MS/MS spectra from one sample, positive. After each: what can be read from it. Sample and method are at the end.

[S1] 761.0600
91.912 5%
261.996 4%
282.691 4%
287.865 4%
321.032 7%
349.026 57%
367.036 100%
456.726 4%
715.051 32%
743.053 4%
Not annotated. Retention 131 s.

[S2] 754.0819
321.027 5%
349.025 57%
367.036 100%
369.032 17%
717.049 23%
Unassigned. Retention 140 s.

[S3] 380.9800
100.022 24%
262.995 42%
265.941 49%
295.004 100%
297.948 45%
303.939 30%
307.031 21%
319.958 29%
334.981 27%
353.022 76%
Unknown. Retention 130 s.

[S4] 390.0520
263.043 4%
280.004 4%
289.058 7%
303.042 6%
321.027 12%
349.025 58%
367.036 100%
Unassigned. Retention 138 s.

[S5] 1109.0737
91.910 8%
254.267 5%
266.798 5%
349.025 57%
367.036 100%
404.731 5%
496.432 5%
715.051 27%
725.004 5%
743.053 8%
No confident match or formula. Retention 129 s.

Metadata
Organism: Pseudomonas
Acquired on: Q Exactive
Study design: Bioactivity-guided fractionation of a crude Pseudomonas extract. The extract was separated by solid-phase extraction steps and numbered fractions, which were analysed by LC-MS/MS.
Run details: fraction: 16
Project: Fractions Pseudomonas
Repository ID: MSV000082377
